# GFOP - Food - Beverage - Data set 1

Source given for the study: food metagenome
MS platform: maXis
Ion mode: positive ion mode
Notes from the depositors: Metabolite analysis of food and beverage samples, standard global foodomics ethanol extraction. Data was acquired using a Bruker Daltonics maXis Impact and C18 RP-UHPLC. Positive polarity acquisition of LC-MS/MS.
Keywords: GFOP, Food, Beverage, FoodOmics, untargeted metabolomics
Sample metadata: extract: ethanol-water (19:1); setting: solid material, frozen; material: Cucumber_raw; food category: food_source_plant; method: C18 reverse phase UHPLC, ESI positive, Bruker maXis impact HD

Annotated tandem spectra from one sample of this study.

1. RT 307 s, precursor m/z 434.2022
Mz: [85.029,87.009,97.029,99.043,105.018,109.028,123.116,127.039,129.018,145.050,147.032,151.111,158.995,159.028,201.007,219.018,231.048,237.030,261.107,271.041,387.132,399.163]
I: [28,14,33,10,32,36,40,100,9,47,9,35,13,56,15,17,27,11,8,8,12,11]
assignment: ["C4H5O2+",null,"C5H5O2+","C5H7O2+","C3H5O4+","C6H5O2+","C9H15+","C6H7O3+","C5H5O4+","C6H9O4+",null,"C10H15O+",null,"C6H7O5+",null,null,null,null,null,null,null,"C19H27O9+"]
Annotation: Likely formula C19H28O10 ([M+NH4]+, ion C19H32NO10+).

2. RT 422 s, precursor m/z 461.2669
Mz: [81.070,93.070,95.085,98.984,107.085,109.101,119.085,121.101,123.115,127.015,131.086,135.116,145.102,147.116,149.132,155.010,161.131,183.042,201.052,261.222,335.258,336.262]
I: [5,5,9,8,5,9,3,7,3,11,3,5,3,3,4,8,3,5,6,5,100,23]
assignment: ["C6H9+","C7H9+","C7H11+","H4O4P+","C8H11+","C8H13+",null,"C9H13+",null,"C2H8O4P+",null,"C10H15+",null,null,null,"C3H8O5P+",null,"C5H12O5P+","C5H14O6P+","C18H29O+","C21H35O3+",null]
Annotation: Likely formula C23H41O7P ([M+H]+, ion C23H42O7P+). Class: Glycerophospholipids.
Ranked candidates for C23H41O7P [M+H]+: 0.44 CCC=CCC=CCC=CCCCCCCCC(=O)OCC(O)COP(=O)(O)OCC; 0.04 CCC=CCC=CCC=CCCCCCCCC(=O)OC(CO)COP(=O)(O)OCC (in silico); 0.52 something else

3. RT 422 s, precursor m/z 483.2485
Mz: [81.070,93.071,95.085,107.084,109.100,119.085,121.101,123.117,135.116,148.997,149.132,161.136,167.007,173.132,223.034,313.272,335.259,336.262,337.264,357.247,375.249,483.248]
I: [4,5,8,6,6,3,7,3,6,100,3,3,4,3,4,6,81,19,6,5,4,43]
assignment: [null,"C7H9+","C7H11+",null,"C8H13+",null,"C9H13+",null,"C10H15+","C2H7NaO4P+",null,null,"C2H9NaO5P+",null,"C5H13NaO6P+","C19H37O3+","C21H35O3+",null,null,null,null,"precursor"]
Annotation: Likely formula C23H41O7P ([M+Na]+, ion C23H41NaO7P+). Class: Glycerophospholipids.
Ranked candidates for C23H41O7P [M+Na]+: 0.43 CCC=CCC=CCC=CCCCCCCCC(=O)OCC(O)COP(=O)(O)OCC; 0.03 CCC=CCC=CCC=CCCCCCCCC(=O)OC(CO)COP(=O)(O)OCC (in silico); 0.54 something else

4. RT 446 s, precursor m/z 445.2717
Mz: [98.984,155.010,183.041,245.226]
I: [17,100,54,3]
assignment: ["H4O4P+","C3H8O5P+","C5H12O5P+",null]
Annotation: Ion formula C23H42O6P+; adduct and structure open. This ion alone may not settle the call.

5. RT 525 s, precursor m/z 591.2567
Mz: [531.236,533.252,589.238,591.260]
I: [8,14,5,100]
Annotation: Ion formula C32H40NaO9+; adduct and structure open.

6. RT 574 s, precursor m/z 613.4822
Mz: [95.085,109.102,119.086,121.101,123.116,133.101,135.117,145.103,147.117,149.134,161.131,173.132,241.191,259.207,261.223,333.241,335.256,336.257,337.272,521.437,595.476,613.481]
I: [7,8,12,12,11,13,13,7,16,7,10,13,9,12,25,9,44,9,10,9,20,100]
assignment: ["C7H11+","C8H13+","C9H11+","C9H13+","C9H15+","C10H13+","C10H15+",null,"C11H15+",null,null,"C13H17+",null,"C18H27O+",null,"C21H33O3+","C21H35O3+",null,"C21H37O3+","C36H57O2+","C39H63O4+","precursor"]
Annotation: Likely formula C39H64O5 ([M+H]+, ion C39H65O5+).
